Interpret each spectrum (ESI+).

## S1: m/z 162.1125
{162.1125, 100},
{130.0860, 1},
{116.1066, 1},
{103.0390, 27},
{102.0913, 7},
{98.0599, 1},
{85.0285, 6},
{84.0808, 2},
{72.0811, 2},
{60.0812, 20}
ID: The ion is C7H16NO3+. Estimated probability 1.00. Elutes at 0.2 min.
Peak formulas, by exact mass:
60.0812 C3H10N+
72.0811 C4H10N+ loss of C3H6O3
84.0808 C5H10N+ loss of C2H6O3
85.0285 C4H5O2+ loss of C3H11NO
102.0913 C5H12NO+ loss of C2H4O2
103.0390 C4H7O3+ loss of C3H9N
162.1125 C7H16NO3+ (precursor)

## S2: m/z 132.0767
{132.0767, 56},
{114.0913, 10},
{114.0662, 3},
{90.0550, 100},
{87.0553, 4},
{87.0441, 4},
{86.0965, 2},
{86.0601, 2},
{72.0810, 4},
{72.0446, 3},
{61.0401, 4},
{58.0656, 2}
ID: The ion is C4H10N3O2+. Class: Carboxylic acids and derivatives. Estimated probability 1.00. Elutes at 0.3 min.
Peak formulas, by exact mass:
90.0550 C3H8NO2+ loss of CH2N2
132.0767 C4H10N3O2+ (precursor)

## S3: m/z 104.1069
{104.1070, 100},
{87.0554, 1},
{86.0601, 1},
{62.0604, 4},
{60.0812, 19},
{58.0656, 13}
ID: Best structure, with high confidence: Choline, C[N+](C)(C)CCO (C5H14NO, [M]+). Class: Organonitrogen compounds. Estimated probability 0.91. Elutes at 0.3 min.
Peak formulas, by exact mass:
58.0656 C3H8N+ dimethyliminium
60.0812 C3H10N+ protonated trimethylamine
62.0604 C2H8NO+ loss of C3H6
104.1070 C5H14NO+ (precursor)
Candidates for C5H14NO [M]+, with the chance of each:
Choline, C[N+](C)(C)CCO, p=91%
other, p=9%

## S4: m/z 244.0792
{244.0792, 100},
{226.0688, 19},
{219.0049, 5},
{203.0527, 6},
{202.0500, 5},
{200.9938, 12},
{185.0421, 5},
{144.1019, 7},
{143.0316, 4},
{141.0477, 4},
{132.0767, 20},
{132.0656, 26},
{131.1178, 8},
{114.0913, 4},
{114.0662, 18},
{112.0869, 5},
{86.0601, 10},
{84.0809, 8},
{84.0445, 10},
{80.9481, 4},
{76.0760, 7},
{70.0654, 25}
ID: C8H15NNaO6+; most likely C8H15NO6 as [M+Na]+. No structure assigned. Estimated probability 0.91. Elutes at 0.3 min.
Peak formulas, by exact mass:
70.0654 C4H8N+
76.0760 C3H10NO+
84.0445 C4H6NO+
84.0809 C5H10N+
86.0601 C4H8NO+
114.0913 C6H12NO+
132.0656 C5H10NO3+
143.0316 C4H8NaO4+
185.0421 C6H10NaO5+ loss of C2H5NO
203.0527 C6H12NaO6+ loss of C2H3N
226.0688 C8H13NNaO5+ loss of H2O
244.0792 C8H15NNaO6+ (precursor)
Candidates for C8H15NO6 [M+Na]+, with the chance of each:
N-acetylglucosamine, CC(=O)NC1C(O)OC(CO)C(O)C1O, p=6%
N-Acetyl-D-Mannosamine, CC(=O)NC(C=O)C(O)C(O)C(O)CO, p=5%
other, p=89%

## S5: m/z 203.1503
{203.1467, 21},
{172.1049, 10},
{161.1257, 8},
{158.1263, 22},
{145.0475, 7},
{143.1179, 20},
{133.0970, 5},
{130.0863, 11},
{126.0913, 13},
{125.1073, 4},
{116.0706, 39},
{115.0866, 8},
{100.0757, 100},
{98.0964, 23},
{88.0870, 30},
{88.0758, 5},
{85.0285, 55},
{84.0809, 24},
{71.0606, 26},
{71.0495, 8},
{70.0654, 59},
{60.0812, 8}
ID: C8H19N4O2+; most likely C8H18N4O2 as [M+H]+. No structure assigned. Class: Carboxylic acids and derivatives. Estimated probability 0.95. Elutes at 0.3 min.
Peak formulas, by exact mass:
60.0812 C3H10N+
70.0654 C4H8N+
71.0495 C4H7O+
71.0606 C3H7N2+
84.0809 C5H10N+
85.0285 C4H5O2+
88.0758 C4H10NO+
88.0870 C3H10N3+
98.0964 C6H12N+
100.0757 C5H10NO+
115.0866 C5H11N2O+ loss of C3H8N2O
116.0706 C5H10NO2+ loss of C3H9N3
126.0913 C7H12NO+ loss of CH7N3O
130.0863 C6H12NO2+ loss of C2H7N3
133.0970 C5H13N2O2+ loss of C3H6N2
143.1179 C7H15N2O+ loss of CH4N2O
Candidates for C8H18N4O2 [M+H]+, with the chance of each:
Symmetric dimethylarginine, CN=C(NC)NCCCC(N)C(=O)O, p=41%
other, p=59%

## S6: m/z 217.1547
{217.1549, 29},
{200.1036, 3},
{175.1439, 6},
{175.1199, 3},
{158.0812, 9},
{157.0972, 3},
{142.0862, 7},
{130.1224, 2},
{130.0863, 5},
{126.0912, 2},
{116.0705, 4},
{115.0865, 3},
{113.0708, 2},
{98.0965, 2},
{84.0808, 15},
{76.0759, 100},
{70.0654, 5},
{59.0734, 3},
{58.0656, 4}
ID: The ion is C10H21N2O3+. Estimated probability 0.90. Elutes at 0.3 min.
Peak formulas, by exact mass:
70.0654 C4H8N+
76.0759 C3H10NO+
84.0808 C5H10N+
130.0863 C6H12NO2+ loss of C4H9NO
142.0862 C7H12NO2+ loss of C3H9NO
158.0812 C7H12NO3+ loss of C3H9N
175.1439 C8H19N2O2+ loss of C2H2O
217.1549 C10H21N2O3+ (precursor)

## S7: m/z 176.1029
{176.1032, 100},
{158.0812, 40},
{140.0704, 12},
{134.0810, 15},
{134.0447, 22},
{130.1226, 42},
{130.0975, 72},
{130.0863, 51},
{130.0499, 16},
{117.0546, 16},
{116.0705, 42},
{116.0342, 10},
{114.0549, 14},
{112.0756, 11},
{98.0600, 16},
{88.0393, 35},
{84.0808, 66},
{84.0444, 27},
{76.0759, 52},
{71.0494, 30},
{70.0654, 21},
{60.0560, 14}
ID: C6H14N3O3+; most likely C6H13N3O3 as [M+H]+. No structure assigned. Estimated probability 0.97. Elutes at 0.3 min.
Peak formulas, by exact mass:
70.0654 C4H8N+
71.0494 C4H7O+
76.0759 C3H10NO+
84.0444 C4H6NO+ loss of C2H8N2O2
84.0808 C5H10N+ loss of CH4N2O3
88.0393 C3H6NO2+ loss of C3H8N2O
98.0600 C5H8NO+ loss of CH6N2O2
114.0549 C5H8NO2+ loss of CH6N2O
116.0342 C4H6NO3+ loss of C2H8N2
116.0705 C5H10NO2+ loss of CH4N2O
117.0546 C5H9O3+ loss of CH5N3
130.0499 C5H8NO3+ loss of CH6N2
130.0975 C5H12N3O+ loss of CH2O2
134.0810 C5H12NO3+ loss of CH2N2
176.1032 C6H14N3O3+ (precursor)
Candidates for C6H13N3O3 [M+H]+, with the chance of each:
5-Guanidino-2-hydroxypentanoic acid, N=C(N)NCCCC(O)C(=O)O, p=35%
other, p=65%

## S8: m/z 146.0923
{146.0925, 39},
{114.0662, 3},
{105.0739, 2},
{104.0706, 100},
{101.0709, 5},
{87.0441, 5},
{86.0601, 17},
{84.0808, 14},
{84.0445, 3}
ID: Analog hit: Creatine | CN(CC(=O)O)C(=N)N | [M+H]+ | delta +14.0157 | +CH2. 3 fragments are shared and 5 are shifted. Formula C5H11N3O2, [M+H]+. Likely change: one more CH2 (methylated form or homolog). The formula is firmer than the structure. Elutes at 0.4 min.
Peak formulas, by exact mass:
86.0601 C4H8NO+ loss of CH4N2O
87.0441 C4H7O2+ loss of CH5N3
101.0709 C4H9N2O+ loss of CH3NO
104.0706 C4H10NO2+ loss of CH2N2
114.0662 C4H8N3O+ loss of CH4O
146.0925 C5H12N3O2+ (precursor)

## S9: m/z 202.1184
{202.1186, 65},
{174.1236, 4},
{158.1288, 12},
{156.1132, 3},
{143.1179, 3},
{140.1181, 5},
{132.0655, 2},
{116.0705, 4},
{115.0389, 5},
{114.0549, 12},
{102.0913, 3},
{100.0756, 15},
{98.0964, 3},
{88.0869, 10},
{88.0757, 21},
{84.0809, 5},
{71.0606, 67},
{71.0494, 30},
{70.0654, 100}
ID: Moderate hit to 2-Oxo-5-(3,3-dimethylguanidine-1-yl)pentanoic acid, CN(C)C(=N)NCCCC(=O)C(=O)O; C8H15N3O3 as [M+H]+. The formula is firmer than the structure. Elutes at 0.4 min.
Peak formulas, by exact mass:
70.0654 C4H8N+
71.0606 C3H7N2+
88.0869 C3H10N3+
114.0549 C5H8NO2+ loss of C3H8N2O
115.0389 C5H7O3+ loss of C3H9N3
140.1181 C7H14N3+ loss of CH2O3
158.1288 C7H16N3O+ loss of CO2
174.1236 C7H16N3O2+ loss of CO
202.1186 C8H16N3O3+ (precursor)

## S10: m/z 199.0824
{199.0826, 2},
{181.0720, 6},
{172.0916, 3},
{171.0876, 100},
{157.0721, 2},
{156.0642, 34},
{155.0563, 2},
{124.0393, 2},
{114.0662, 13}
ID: C7H11N4O3+; most likely C7H10N4O3 as [M+H]+. No structure assigned. Class: Diazines. Estimated probability 0.99. Elutes at 0.4 min.
Peak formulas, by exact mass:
114.0662 C4H8N3O+ loss of C3H3NO2
156.0642 C5H8N4O2+•
171.0876 C6H11N4O2+ loss of CO
181.0720 C7H9N4O2+ loss of H2O
199.0826 C7H11N4O3+ (precursor)

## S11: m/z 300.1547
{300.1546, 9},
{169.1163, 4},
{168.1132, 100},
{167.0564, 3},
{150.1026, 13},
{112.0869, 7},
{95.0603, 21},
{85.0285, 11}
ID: C13H22N3O5+; most likely C13H21N3O5 as [M+H]+. No structure assigned. Estimated probability 0.90. Elutes at 0.4 min.
Peak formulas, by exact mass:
85.0285 C4H5O2+
95.0603 C5H7N2+
112.0869 C5H10N3+
150.1026 C8H12N3+
168.1132 C8H14N3O+
300.1546 C13H22N3O5+ (precursor)
Candidates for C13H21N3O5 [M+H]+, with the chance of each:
CCC(=O)NCCc1cn(C2OC(CO)C(O)C2O)cn1, p=35%
other, p=65%

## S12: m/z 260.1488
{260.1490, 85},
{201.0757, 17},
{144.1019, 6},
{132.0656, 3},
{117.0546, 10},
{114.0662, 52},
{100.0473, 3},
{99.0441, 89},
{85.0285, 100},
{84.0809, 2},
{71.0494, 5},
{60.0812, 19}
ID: CAR 5:1;O, C12H21NO5, [M+H]+; acylcarnitine by its class-specific fragments. Elutes at 0.4 min.
Peak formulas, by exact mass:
60.0812 C3H10N+
71.0494 C4H7O+
85.0285 C4H5O2+
99.0441 C5H7O2+
117.0546 C5H9O3+
144.1019 C7H14NO2+
201.0757 C9H13O5+ loss of C3H9N
260.1490 C12H22NO5+ (precursor)

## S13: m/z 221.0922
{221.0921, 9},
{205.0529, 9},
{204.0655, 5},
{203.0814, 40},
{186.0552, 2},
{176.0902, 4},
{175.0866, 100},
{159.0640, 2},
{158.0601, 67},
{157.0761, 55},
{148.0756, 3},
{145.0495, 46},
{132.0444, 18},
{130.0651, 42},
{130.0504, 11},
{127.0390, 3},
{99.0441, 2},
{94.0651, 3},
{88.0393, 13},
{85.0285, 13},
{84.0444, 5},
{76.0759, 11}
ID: C11H13N2O3+; most likely C11H12N2O3 as [M+H]+. No structure assigned. Estimated probability 0.99. Elutes at 0.4 min.
Peak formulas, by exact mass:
84.0444 C4H6NO+
85.0285 C4H5O2+
88.0393 C3H6NO2+
130.0504 C5H8NO3+ loss of C6H5N
130.0651 C9H8N+ loss of C2H5NO3
132.0444 C8H6NO+ loss of C3H7NO2
157.0761 C10H9N2+ loss of CH2O2 + H2O
158.0601 C10H8NO+ loss of CH5NO2
175.0866 C10H11N2O+ loss of CH2O2
203.0814 C11H11N2O2+ loss of H2O
204.0655 C11H10NO3+ loss of NH3
221.0921 C11H13N2O3+ (precursor)
Candidates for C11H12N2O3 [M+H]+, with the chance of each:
Oxindolylalanine, NC(CC1C(=O)Nc2ccccc21)C(=O)O, p=33%
O=C(O)C1CC2(O)c3ccccc3NC2N1, p=12%
O=CC1CC2(O)c3ccccc3NC2(O)N1, p=5%
other, p=50%

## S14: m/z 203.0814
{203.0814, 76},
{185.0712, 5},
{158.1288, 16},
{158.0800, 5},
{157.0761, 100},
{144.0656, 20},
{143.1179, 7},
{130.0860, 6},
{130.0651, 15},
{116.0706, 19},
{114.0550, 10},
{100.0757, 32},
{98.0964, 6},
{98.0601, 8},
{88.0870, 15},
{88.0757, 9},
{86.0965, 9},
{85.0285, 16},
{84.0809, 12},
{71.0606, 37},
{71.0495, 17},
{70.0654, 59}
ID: The ion is C11H11N2O2+. Estimated probability 0.99. Elutes at 0.4 min.
Peak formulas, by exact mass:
71.0495 C4H7O+
71.0606 C3H7N2+
85.0285 C4H5O2+
98.0601 C5H8NO+
114.0550 C5H8NO2+ loss of C6H3N
130.0651 C9H8N+ loss of C2H3NO2
157.0761 C10H9N2+ loss of CH2O2
185.0712 C11H9N2O+ loss of H2O
203.0814 C11H11N2O2+ (precursor)

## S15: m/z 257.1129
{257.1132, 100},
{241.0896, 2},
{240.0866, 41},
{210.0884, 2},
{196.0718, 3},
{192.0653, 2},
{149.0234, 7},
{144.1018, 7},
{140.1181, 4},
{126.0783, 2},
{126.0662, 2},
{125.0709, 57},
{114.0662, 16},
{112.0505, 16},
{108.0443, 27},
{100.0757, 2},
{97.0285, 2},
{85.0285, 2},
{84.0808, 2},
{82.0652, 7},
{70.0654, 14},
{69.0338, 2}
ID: C11H17N2O5+; most likely C11H16N2O5 as [M+H]+. No structure assigned. Estimated probability 0.81. Elutes at 0.4 min.
Peak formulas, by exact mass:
70.0654 C4H8N+
82.0652 C5H8N+
97.0285 C5H5O2+
108.0443 C6H6NO+
125.0709 C6H9N2O+
144.1018 C7H14NO2+
149.0234 C8H5O3+
240.0866 C11H14NO5+ loss of NH3
257.1132 C11H17N2O5+ (precursor)
Candidates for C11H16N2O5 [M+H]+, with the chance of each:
1-(beta-Ribofuranosyl)-1,4-dihydronicotinamide, NC(=O)C1=CN(C2OC(CO)C(O)C2O)C=CC1, p=45%
other, p=55%

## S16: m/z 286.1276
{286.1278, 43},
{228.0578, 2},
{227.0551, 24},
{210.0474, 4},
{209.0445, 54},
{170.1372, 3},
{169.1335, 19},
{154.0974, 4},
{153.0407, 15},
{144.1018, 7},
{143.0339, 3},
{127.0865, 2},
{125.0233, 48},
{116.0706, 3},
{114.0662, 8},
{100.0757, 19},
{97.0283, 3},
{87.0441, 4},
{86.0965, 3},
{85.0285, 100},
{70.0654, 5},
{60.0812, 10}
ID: C13H20NO6+; most likely C13H19NO6 as [M+H]+. No structure assigned. Estimated probability 0.86. Elutes at 0.4 min.
Peak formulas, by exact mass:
60.0812 C3H10N+
70.0654 C4H8N+
85.0285 C4H5O2+
100.0757 C5H10NO+
125.0233 C6H5O3+
144.1018 C7H14NO2+
209.0445 C10H9O5+ loss of C3H11NO
227.0551 C10H11O6+ loss of C3H9N
286.1278 C13H20NO6+ (precursor)
Candidates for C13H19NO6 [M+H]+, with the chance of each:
5-hydroxymethyl-2-furoylcarnitine, C[N+](C)(C)CC(CC(=O)[O-])OC(=O)c1ccc(CO)o1, p=51%
C=C(C(=C)C(=O)OC(CC(=O)[O-])C[N+](C)(C)C)C(=O)O, p=6%
other, p=43%

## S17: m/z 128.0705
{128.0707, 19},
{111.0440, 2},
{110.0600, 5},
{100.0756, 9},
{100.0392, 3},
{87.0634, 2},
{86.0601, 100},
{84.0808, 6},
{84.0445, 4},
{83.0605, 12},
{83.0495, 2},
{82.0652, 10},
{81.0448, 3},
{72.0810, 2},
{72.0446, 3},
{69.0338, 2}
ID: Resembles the [M+H-H2O]+ spectrum of 5-aminolevulinic acid (NCC(=O)CCC(=O)O, m/z 114.0550); the precursor differs by +CH2. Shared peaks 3, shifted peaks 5. Ion formula C6H10NO2+. Treat the relationship as a lead only. Elutes at 0.4 min.
Peak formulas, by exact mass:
69.0338 C4H5O+ loss of C2H5NO
72.0446 C3H6NO+ loss of C3H4O
72.0810 C4H10N+ loss of C2O2
82.0652 C5H8N+ loss of CH2O2
83.0495 C5H7O+ loss of CH3NO
84.0445 C4H6NO+ loss of C2H4O
86.0601 C4H8NO+ loss of C2H2O
100.0756 C5H10NO+ loss of CO
110.0600 C6H8NO+ loss of H2O
111.0440 C6H7O2+ loss of NH3
128.0707 C6H10NO2+ (precursor)

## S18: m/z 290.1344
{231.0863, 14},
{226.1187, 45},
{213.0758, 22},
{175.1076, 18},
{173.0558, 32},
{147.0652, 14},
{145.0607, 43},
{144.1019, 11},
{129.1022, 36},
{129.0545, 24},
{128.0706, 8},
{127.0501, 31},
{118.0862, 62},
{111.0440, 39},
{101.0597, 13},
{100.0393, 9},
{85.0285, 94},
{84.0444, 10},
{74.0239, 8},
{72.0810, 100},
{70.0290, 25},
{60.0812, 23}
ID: C11H20N3O6+; most likely C11H19N3O6 as [M+H]+. No structure assigned. Estimated probability 1.00. Elutes at 0.4 min.
Peak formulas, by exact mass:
60.0812 C3H10N+
70.0290 C3H4NO+
72.0810 C4H10N+
74.0239 C2H4NO2+
84.0444 C4H6NO+
85.0285 C4H5O2+
100.0393 C4H6NO2+
101.0597 C5H9O2+
111.0440 C6H7O2+
118.0862 C5H12NO2+
127.0501 C5H7N2O2+
128.0706 C6H10NO2+
129.0545 C6H9O3+
129.1022 C6H13N2O+
144.1019 C7H14NO2+
145.0607 C5H9N2O3+
173.0558 C6H9N2O4+
175.1076 C7H15N2O3+
213.0758 C10H13O5+ loss of CH7N3O
226.1187 C10H16N3O3+ loss of CH2O2 + H2O
231.0863 C10H15O6+ loss of CH5N3
Candidates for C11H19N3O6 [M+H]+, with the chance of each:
Asp-Gly-Val, CC(C)C(NC(=O)CNC(=O)C(N)CC(=O)O)C(=O)O, p=8%
CC(C)C(NC(=O)CNC(=O)CC(N)C(=O)O)C(=O)O (in silico), p=3%
other, p=89%

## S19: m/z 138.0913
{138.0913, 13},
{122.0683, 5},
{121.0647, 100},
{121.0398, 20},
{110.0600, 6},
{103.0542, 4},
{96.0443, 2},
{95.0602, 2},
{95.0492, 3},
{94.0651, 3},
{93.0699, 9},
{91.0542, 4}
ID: The ion is C8H12NO+. Class: Benzene and substituted derivatives. Estimated probability 1.00. Elutes at 0.4 min.
Peak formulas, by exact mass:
93.0699 C7H9+ loss of CH3NO
110.0600 C6H8NO+ loss of C2H4
121.0647 C8H9O+ loss of NH3
138.0913 C8H12NO+ (precursor)

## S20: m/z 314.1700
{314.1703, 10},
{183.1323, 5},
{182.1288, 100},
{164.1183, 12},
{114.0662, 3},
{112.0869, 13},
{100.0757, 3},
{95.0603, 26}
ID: C14H24N3O5+; most likely C14H23N3O5 as [M+H]+. No structure assigned. Estimated probability 0.97. Elutes at 0.4 min.
Peak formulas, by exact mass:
95.0603 C5H7N2+
112.0869 C5H10N3+
164.1183 C9H14N3+
182.1288 C9H16N3O+
314.1703 C14H24N3O5+ (precursor)

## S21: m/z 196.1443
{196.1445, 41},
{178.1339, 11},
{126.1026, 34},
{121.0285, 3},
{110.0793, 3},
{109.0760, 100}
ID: C10H18N3O+; most likely C10H17N3O as [M+H]+. No structure assigned. Estimated probability 0.97. Elutes at 0.4 min.
Peak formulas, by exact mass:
109.0760 C6H9N2+ loss of C4H9NO
126.1026 C6H12N3+ loss of C4H6O
178.1339 C10H16N3+ loss of H2O
196.1445 C10H18N3O+ (precursor)
Candidates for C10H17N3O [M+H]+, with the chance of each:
N-[2-(2-methyl-1H-imidazol-5-yl)ethyl]butanamide, CCCC(=O)NCCc1cnc(C)[nH]1, p=43%
other, p=57%

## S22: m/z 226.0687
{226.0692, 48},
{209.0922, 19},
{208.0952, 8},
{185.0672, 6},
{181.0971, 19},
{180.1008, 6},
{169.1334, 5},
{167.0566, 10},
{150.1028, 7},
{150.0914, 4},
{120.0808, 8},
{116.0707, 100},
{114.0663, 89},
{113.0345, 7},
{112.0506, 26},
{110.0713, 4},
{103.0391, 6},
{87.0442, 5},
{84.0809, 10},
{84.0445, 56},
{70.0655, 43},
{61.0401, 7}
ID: The ion is C8H13NNaO5+. Another ion of the same compound would help confirm this. Estimated probability 0.92. Elutes at 0.5 min.
Peak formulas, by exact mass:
70.0655 C4H8N+
84.0445 C4H6NO+
84.0809 C5H10N+
87.0442 C4H7O2+
103.0391 C4H7O3+
116.0707 C5H10NO2+
226.0692 C8H13NNaO5+ (precursor)

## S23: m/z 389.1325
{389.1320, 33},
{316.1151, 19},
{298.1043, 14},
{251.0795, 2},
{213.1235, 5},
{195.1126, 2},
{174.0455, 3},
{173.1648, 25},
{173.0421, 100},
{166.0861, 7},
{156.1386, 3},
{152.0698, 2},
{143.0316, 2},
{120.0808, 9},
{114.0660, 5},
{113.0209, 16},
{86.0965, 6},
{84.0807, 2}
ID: C17H22N2NaO7+; most likely C17H22N2O7 as [M+Na]+. No structure assigned. Estimated probability 0.92. Elutes at 0.5 min.
Peak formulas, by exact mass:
86.0965 C5H12N+
113.0209 C3H6NaO3+
120.0808 C8H10N+
166.0861 C9H12NO2+
173.0421 C5H10NaO5+
213.1235 C10H17N2O3+
298.1043 C15H17NNaO4+ loss of C2H5NO3
316.1151 C15H19NNaO5+ loss of C2H3NO2
389.1320 C17H22N2NaO7+ (precursor)
Candidates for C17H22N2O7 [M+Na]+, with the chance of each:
O=C(O)C1Cc2c([nH]c3ccccc23)C(C(O)C(O)C(O)C(O)CO)N1, p=49%
Tryptophan 2-C-mannoside, NC(Cc1c(C2OC(CO)C(O)C(O)C2O)[nH]c2ccccc12)C(=O)O, p=15%
CCC(O)C(O)(O)C(O)(O)C1NC(C(=O)O)Cc2c1[nH]c1ccccc21, p=4%
other, p=32%

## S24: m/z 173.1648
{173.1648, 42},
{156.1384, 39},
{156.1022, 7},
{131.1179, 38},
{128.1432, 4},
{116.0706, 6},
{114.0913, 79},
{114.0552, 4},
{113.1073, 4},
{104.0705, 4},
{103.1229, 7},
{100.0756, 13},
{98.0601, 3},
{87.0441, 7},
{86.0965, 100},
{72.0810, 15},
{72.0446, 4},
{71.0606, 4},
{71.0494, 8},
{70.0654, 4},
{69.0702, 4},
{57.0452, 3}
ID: The ion is C9H21N2O+. Class: Carboximidic acids and derivatives. Estimated probability 1.00. Elutes at 0.5 min.
Peak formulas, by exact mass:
69.0702 C5H9+
70.0654 C4H8N+
71.0494 C4H7O+
71.0606 C3H7N2+
72.0810 C4H10N+
86.0965 C5H12N+ loss of C4H9NO
100.0756 C5H10NO+ loss of C4H11N
103.1229 C5H15N2+ loss of C4H6O
114.0913 C6H12NO+ loss of C3H9N
131.1179 C6H15N2O+ loss of C3H6
156.1384 C9H18NO+ loss of NH3
173.1648 C9H21N2O+ (precursor)

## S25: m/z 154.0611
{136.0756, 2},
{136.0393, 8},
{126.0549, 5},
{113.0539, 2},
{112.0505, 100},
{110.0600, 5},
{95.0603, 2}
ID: C6H8N3O2+; most likely C6H7N3O2 as [M+H]+. No structure assigned. Estimated probability 0.96. Elutes at 0.5 min.
Peak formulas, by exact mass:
112.0505 C4H6N3O+ loss of C2H2O
Candidates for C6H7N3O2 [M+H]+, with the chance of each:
N-(2-oxo-1H-pyrimidin-6-yl)acetamide, CC(=O)Nc1ccnc(=O)[nH]1, p=48%
other, p=52%

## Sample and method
Organism: Homo sapiens
Instrument: Q Exactive
Material: urine
Method: C18 RP-UHPLC, positive mode, Q Exactive
Project: IIN - Seed Urine Data
